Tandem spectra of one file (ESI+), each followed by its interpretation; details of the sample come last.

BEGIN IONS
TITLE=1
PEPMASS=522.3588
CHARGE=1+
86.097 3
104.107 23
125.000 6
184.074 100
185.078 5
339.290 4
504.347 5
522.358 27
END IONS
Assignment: Fragments are those of a lysophosphatidylcholine. Mass fits LPC 18:1, C26H52NO7P, as [M+H]+. The chain is known only by its carbons and double bonds. Observed at 431 s.
Annotated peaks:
  104.107 C5H14NO+
  125.000 C2H6O4P+
  504.347 C26H51NO6P+ (H2O lost)
  522.358 precursor

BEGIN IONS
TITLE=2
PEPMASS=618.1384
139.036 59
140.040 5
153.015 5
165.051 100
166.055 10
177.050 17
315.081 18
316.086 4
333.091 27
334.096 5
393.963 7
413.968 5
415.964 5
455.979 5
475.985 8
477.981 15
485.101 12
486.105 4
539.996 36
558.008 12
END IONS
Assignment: Not annotated. Observed at 195 s.

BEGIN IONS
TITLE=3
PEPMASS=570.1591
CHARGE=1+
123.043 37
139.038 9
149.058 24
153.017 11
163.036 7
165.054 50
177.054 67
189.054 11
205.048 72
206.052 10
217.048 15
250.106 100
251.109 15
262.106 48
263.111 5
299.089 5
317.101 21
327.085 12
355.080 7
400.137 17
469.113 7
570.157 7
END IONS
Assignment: C28H27NO12, [M+H]+: Purines V-VIII gallate or an isomer (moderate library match). CCN1C(=O)CCC1c1c(O)cc(O)c2c1OC(c1cc(O)c(O)c(O)c1)C(OC(=O)c1cc(O)c(O)c(O)c1)C2. Observed at 220 s.
Annotated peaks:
  139.038 C7H7O3+
  149.058 C9H9O2+
  153.017 C7H5O4+
  165.054 C9H9O3+
  177.054 C10H9O3+
  189.054 C11H9O3+
  205.048 C11H9O4+
  217.048 C12H9O4+
  250.106 C13H16NO4+
  262.106 C14H16NO4+
  327.085 C18H15O6+
  355.080 C19H15O7+
  400.137 C21H22NO7+ (C7H6O5 lost)
  570.157 precursor

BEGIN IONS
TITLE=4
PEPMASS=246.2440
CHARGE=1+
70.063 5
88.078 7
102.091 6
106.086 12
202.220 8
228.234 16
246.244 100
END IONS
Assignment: The ion is C14H32NO2+. Observed at 303 s.
Annotated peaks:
  228.234 C14H30NO+ (H2O lost)
  246.244 precursor

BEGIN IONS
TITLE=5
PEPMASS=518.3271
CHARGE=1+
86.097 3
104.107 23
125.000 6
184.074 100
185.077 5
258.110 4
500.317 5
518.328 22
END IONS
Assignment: lysophosphatidylcholine; LPC 18:3; C26H48NO7P; [M+H]+. Observed at 390 s.
Annotated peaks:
  104.107 C5H14NO+
  125.000 C2H6O4P+
  500.317 C26H47NO6P+ (H2O lost)
  518.328 precursor

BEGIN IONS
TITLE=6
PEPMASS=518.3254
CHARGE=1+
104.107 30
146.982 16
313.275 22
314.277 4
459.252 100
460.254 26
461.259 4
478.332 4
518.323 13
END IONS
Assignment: Level 3: C24H50NO7P | [M+Na]+ | LPC 16:0 or isomer. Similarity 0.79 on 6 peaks. Observed at 421 s.
Annotated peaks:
  104.107 C5H14NO+
  146.982 C2H5NaO4P+
  313.275 C19H37O3+
  459.252 C21H41NaO7P+ (C3H9N lost)

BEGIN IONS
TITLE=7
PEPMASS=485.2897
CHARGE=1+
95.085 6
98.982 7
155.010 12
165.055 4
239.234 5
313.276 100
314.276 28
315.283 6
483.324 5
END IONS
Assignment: [M+H]+ of LPG 16:0, C22H45O9P; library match, given at the level the spectrum supports. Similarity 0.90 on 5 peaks. Observed at 428 s.
Annotated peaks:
  155.010 C3H8O5P+
  239.234 C16H31O+
  313.276 C19H37O3+ (C3H9O6P lost)

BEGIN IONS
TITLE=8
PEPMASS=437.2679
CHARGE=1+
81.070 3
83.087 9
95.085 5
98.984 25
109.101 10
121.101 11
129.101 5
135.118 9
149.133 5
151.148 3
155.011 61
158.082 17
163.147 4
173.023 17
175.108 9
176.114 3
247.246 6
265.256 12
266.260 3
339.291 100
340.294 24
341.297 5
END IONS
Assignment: C21H41O7P, [M+H]+: LPA 18:1 or an isomer (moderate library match). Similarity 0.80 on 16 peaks. Observed at 455 s.
Annotated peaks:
  81.070 C6H9+
  83.087 C6H11+
  95.085 C7H11+
  98.984 H4O4P+
  109.101 C8H13+
  121.101 C9H13+
  135.118 C10H15+
  149.133 C11H17+
  151.148 C11H19+
  155.011 C3H8O5P+
  163.147 C12H19+
  339.291 C21H39O3+ (H3PO4 lost)

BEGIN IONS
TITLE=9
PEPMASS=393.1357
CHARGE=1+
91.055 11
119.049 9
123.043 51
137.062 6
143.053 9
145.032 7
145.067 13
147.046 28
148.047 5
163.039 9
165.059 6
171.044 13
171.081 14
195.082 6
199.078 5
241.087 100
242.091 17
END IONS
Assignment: C23H21O6+; most likely C23H20O6 as [M+H]+. No structure assigned. Observed at 300 s.
Annotated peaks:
  91.055 C7H7+
  119.049 C8H7O+
  123.043 C7H7O2+
  163.039 C9H7O3+
  171.044 C11H7O2+
  171.081 C12H11O+
  195.082 C14H11O+ (C9H10O5 lost)
  241.087 C15H13O3+ (C8H8O3 lost)
Ranked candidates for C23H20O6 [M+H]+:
  Oc1ccc(C2Oc3c(C=Cc4ccccc4)c(O)cc(O)c3CC2O)cc1O (in silico) (0.17)
  not listed (0.83)

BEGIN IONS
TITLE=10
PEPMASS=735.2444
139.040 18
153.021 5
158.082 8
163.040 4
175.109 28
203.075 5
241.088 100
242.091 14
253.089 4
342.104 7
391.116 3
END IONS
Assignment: Unassigned. Observed at 273 s.

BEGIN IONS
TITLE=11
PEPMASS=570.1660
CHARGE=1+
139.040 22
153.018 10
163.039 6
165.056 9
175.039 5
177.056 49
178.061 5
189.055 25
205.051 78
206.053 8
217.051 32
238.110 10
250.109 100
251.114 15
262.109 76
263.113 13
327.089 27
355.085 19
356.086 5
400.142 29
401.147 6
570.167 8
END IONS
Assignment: Purines V-VIII gallate, C28H27NO12, [M+H]+, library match (level 2). SMILES CCN1C(=O)CCC1c1c(O)cc(O)c2c1OC(c1cc(O)c(O)c(O)c1)C(OC(=O)c1cc(O)c(O)c(O)c1)C2. Observed at 228 s.
Annotated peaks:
  139.040 C7H7O3+
  153.018 C7H5O4+
  163.039 C9H7O3+
  165.056 C9H9O3+
  175.039 C10H7O3+
  177.056 C10H9O3+
  189.055 C11H9O3+
  217.051 C12H9O4+
  250.109 C13H16NO4+
  262.109 C14H16NO4+
  400.142 C21H22NO7+ (C7H6O5 lost)

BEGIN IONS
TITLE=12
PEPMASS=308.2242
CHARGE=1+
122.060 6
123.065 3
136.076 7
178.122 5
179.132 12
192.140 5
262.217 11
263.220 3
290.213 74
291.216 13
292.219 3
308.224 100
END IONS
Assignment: C18H30NO3+; most likely C18H29NO3 as [M+H]+. No structure assigned. Observed at 283 s.
Annotated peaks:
  122.060 C7H8NO+ (C11H22O2 lost)
  136.076 C8H10NO+ (C10H20O2 lost)
  178.122 C11H16NO+ (C7H14O2 lost)
  192.140 C12H18NO+ (C6H12O2 lost)
  262.217 C17H28NO+ (CH2O2 lost)
  290.213 C18H28NO2+ (H2O lost)
  308.224 precursor

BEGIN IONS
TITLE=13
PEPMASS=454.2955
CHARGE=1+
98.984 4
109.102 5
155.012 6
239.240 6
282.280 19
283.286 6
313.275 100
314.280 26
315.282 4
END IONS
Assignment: Level 3: LPE 16:0 | C21H44NO7P | [M+H]+. Branching and the place of the chain on the backbone are not determined. Observed at 418 s.
Annotated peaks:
  98.984 H4O4P+
  109.102 C8H13+
  282.280 C18H36NO+ (C3H9O6P lost)
  313.275 C19H37O3+ (C2H8NO4P lost)

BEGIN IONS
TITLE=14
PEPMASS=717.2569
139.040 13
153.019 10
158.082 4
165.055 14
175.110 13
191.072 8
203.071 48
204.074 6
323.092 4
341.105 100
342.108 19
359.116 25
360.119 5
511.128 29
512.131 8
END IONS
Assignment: Unknown. Observed at 254 s.

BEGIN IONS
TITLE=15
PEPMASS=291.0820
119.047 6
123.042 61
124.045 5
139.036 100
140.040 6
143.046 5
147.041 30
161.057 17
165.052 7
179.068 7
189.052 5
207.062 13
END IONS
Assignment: No confident match or formula. Observed at 185 s.

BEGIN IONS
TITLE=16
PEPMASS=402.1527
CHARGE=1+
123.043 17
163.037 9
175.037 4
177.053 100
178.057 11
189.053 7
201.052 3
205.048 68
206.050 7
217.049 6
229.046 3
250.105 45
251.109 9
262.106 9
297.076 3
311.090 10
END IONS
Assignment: Puerins I-IV, C21H23NO7, [M+H]+, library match (level 2). SMILES CCN1C(=O)CCC1c1c(O)cc(O)c2c1OC(c1ccc(O)c(O)c1)C(O)C2. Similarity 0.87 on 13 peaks. Observed at 218 s.
Annotated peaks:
  123.043 C7H7O2+
  163.037 C9H7O3+
  175.037 C10H7O3+
  177.053 C10H9O3+
  189.053 C11H9O3+
  205.048 C11H9O4+ (C10H15NO3 lost)
  250.105 C13H16NO4+ (C8H8O3 lost)
  262.106 C14H16NO4+ (C7H8O3 lost)
  311.090 C18H15O5+ (C3H9NO2 lost)

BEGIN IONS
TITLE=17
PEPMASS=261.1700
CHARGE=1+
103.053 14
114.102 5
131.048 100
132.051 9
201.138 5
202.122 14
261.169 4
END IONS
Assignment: C14H21N4O+; most likely C14H20N4O as [M+H]+. No structure assigned. Observed at 219 s.
Annotated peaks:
  103.053 C8H7+ (C6H14N4O lost)
  114.102 C5H12N3+ (C9H9NO lost)
  131.048 C9H7O+ (C5H14N4 lost)
  201.138 C13H17N2+ (CH4N2O lost)
  202.122 C13H16NO+ (CH5N3 lost)
  261.169 precursor
Ranked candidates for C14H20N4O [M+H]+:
  N-[4-(diaminomethylideneamino)butyl]-3-phenylprop-2-enamide, N=C(N)NCCCCNC(=O)C=Cc1ccccc1 (in silico) (0.23)
  not listed (0.77)

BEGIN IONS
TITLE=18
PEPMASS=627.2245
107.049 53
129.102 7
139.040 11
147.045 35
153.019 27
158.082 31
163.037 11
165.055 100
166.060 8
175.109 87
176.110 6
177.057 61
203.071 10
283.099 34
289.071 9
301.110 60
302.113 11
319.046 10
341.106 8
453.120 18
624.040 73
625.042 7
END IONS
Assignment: No annotation. Observed at 256 s.

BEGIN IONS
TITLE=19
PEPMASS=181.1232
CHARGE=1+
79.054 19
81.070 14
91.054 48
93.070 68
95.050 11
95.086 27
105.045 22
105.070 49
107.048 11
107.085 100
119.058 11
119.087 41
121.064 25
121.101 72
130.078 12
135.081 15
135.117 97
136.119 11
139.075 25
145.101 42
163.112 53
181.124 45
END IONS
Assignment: C11H17O2+; most likely C11H16O2 as [M+H]+. No structure assigned. Observed at 309 s.
Annotated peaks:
  79.054 C6H7+ (C5H10O2 lost)
  81.070 C6H9+ (C5H8O2 lost)
  91.054 C7H7+ (C4H10O2 lost)
  93.070 C7H9+ (C4H8O2 lost)
  95.050 C6H7O+ (C5H10O lost)
  95.086 C7H11+ (C4H6O2 lost)
  105.070 C8H9+ (C3H8O2 lost)
  107.048 C7H7O+ (C4H10O lost)
  107.085 C8H11+ (C3H6O2 lost)
  119.087 C9H11+ (C2H6O2 lost)
  121.064 C8H9O+ (C3H8O lost)
  121.101 C9H13+ (C2H4O2 lost)
  135.081 C9H11O+ (C2H6O lost)
  135.117 C10H15+ (CH2O2 lost)
  139.075 C8H11O2+ (C3H6 lost)
  145.101 C11H13+ (2 H2O lost)
  163.112 C11H15O+ (H2O lost)
  181.124 precursor

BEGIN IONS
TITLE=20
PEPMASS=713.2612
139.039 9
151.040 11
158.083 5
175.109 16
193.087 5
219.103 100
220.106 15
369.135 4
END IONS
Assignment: No confident match or formula. Observed at 272 s.

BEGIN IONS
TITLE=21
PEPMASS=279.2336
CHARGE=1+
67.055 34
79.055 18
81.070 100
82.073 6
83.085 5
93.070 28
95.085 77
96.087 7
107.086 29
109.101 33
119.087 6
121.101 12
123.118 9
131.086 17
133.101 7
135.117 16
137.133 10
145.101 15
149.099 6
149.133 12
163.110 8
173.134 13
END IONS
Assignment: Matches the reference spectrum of FA 18:3: C18H30O2, ion [M+H]+. Observed at 424 s.
Annotated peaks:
  67.055 C5H7+
  79.055 C6H7+
  81.070 C6H9+ (C12H22O2 lost)
  83.085 C6H11+ (C12H20O2 lost)
  93.070 C7H9+ (C11H22O2 lost)
  95.085 C7H11+ (C11H20O2 lost)
  107.086 C8H11+ (C10H20O2 lost)
  109.101 C8H13+ (C10H18O2 lost)
  119.087 C9H11+ (C9H20O2 lost)
  121.101 C9H13+ (C9H18O2 lost)
  123.118 C9H15+ (C9H16O2 lost)
  131.086 C10H11+ (C8H20O2 lost)
  133.101 C10H13+ (C8H18O2 lost)
  135.117 C10H15+ (C8H16O2 lost)
  137.133 C10H17+ (C8H14O2 lost)
  145.101 C11H13+ (C7H18O2 lost)
  149.133 C11H17+ (C7H14O2 lost)
  163.110 C11H15O+ (C7H16O lost)

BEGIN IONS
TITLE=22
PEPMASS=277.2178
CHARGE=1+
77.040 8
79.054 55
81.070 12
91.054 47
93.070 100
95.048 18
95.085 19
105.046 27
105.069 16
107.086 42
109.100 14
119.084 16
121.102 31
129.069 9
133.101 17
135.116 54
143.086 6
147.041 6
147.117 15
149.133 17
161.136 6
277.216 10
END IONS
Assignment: The ion is C18H29O2+. Likely class: Fatty Acyls. May be an in-source fragment. Observed at 403 s.
Annotated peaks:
  77.040 C6H5+
  79.054 C6H7+ (C12H22O2 lost)
  81.070 C6H9+ (C12H20O2 lost)
  91.054 C7H7+ (C11H22O2 lost)
  93.070 C7H9+ (C11H20O2 lost)
  95.048 C6H7O+ (C12H22O lost)
  95.085 C7H11+ (C11H18O2 lost)
  105.069 C8H9+ (C10H20O2 lost)
  107.086 C8H11+ (C10H18O2 lost)
  109.100 C8H13+ (C10H16O2 lost)
  119.084 C9H11+ (C9H18O2 lost)
  121.102 C9H13+ (C9H16O2 lost)
  129.069 C10H9+ (C8H20O2 lost)
  133.101 C10H13+ (C8H16O2 lost)
  135.116 C10H15+ (C8H14O2 lost)
  143.086 C11H11+ (C7H18O2 lost)
  147.117 C11H15+ (C7H14O2 lost)
  149.133 C11H17+ (C7H12O2 lost)
  277.216 precursor

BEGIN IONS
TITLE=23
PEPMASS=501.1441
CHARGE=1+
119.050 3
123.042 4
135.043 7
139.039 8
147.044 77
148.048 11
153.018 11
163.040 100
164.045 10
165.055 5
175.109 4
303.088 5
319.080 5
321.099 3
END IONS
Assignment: C25H25O11+; most likely C25H24O11 as [M+H]+. No structure assigned. Likely class: Organooxygen compounds. Observed at 254 s.
Annotated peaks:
  135.043 C8H7O2+
  139.039 C7H7O3+
  147.044 C9H7O2+
  153.018 C7H5O4+
  163.040 C9H7O3+
  165.055 C9H9O3+
  319.080 C16H15O7+ (C9H10O4 lost)
Ranked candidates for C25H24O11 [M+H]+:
  O=C(C=Cc1ccc(O)c(O)c1)OC1CC(O)(C(=O)O)CC(O)C1OC(=O)C=Cc1ccc(O)cc1 (0.06)
  O=C(C=Cc1cccc(O)c1)OC1CC(O)(C(=O)O)CC(O)C1OC(=O)C=Cc1ccc(O)c(O)c1 (0.06)
  not listed (0.88)

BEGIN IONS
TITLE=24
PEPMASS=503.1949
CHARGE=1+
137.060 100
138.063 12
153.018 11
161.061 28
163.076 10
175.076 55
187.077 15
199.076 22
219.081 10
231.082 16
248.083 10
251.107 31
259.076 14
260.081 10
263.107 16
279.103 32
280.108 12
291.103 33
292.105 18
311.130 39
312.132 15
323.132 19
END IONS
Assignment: The ion is C26H31O10+. Observed at 242 s.
Annotated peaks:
  137.060 C8H9O2+
  153.018 C7H5O4+
  161.061 C10H9O2+
  163.076 C10H11O2+
  175.076 C11H11O2+
  187.077 C12H11O2+
  199.076 C13H11O2+
  219.081 C16H11O+
  231.082 C17H11O+
  251.107 C17H15O2+
  259.076 C18H11O2+
  263.107 C18H15O2+
  279.103 C18H15O3+
  291.103 C19H15O3+
  323.132 C13H23O9+ (C13H8O lost)

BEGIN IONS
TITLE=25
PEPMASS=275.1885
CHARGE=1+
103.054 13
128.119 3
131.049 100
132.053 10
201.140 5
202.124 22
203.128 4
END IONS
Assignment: C15H23N4O+; most likely C15H22N4O as [M+H]+. No structure assigned. Observed at 229 s.
Annotated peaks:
  103.054 C8H7+ (C7H16N4O lost)
  131.049 C9H7O+ (C6H16N4 lost)
  201.140 C13H17N2+ (C2H6N2O lost)
  202.124 C13H16NO+ (C2H7N3 lost)
Ranked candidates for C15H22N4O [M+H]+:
  CNC(=N)NCCCCNC(=O)C=Cc1ccccc1 (in silico) (0.22)
  not listed (0.78)

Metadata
Source given for the study: food fermentation metagenome
Instrument: maXis
Study design: Global FoodOmics study of food samples including chocolate, tea, egg, dairy and others from a plate of fermented or ethanol-extracted foods. Runs are different food items analysed by LC-MS/MS, plus solvent blanks and standards. The design is a survey of food types rather than a treatment comparison.
Extract: ethanol
Method: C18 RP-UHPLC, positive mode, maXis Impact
Data set: GFOP - Food - Plate6 chocolate tea egg
Accession: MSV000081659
